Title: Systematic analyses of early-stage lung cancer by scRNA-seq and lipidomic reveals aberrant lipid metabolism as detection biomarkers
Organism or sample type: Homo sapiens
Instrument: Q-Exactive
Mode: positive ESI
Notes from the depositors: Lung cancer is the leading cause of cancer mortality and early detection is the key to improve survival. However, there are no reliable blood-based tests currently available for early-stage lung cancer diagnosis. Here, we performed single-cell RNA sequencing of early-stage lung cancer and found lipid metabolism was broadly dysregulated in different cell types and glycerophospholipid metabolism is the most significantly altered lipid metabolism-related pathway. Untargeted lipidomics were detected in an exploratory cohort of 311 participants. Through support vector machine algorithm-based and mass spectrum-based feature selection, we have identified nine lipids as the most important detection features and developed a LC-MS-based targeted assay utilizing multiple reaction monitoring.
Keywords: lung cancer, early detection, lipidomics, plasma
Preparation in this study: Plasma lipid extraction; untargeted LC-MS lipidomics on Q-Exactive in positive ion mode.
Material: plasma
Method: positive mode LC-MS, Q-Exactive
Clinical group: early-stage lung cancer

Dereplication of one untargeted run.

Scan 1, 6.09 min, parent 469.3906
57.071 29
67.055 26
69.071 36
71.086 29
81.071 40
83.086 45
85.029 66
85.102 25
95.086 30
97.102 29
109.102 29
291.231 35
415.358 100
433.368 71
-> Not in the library, but it fragments like MG 24:1 offset by +27.9949 = +CO. So [M+H]+ of C28H52O5. The formula is firmer than the structure.
Assigned peaks: 57.071 C4H9+ | 67.055 C5H7+ | 69.071 C5H9+ | 71.086 C5H11+ | 81.071 C6H9+ | 83.086 C6H11+ | 85.029 C4H5O2+ | 85.102 C6H13+ | 95.086 C7H11+ | 97.102 C7H13+ | 109.102 C8H13+

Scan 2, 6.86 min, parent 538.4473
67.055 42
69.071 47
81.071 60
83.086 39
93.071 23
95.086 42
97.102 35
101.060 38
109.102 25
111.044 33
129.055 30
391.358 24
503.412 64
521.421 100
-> Best ion formula, uncertain: C32H60NO5+. (p = 0.56).
Assigned peaks: 67.055 C5H7+ | 69.071 C5H9+ | 81.071 C6H9+ | 83.086 C6H11+ | 93.071 C7H9+ | 95.086 C7H11+ | 97.102 C7H13+ | 101.060 C5H9O2+ | 109.102 C8H13+ | 111.044 C6H7O2+ | 129.055 C6H9O3+ | 391.358 C26H47O2+ | 503.412 C32H55O4+ (loss of H2O + NH3) | 521.421 C32H57O5+ (loss of NH3)

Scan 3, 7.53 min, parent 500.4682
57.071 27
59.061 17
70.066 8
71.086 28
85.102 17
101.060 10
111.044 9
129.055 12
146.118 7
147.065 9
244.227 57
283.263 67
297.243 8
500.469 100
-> Best ion formula, uncertain: C30H62NO4+. (p = 0.59).
Assigned peaks: 57.071 C4H9+ | 71.086 C5H11+ | 85.102 C6H13+ | 101.060 C5H9O2+ | 111.044 C6H7O2+ | 129.055 C6H9O3+ | 147.065 C6H11O4+ | 244.227 C14H30NO2+ | 283.263 C18H35O2+ | 500.469 precursor
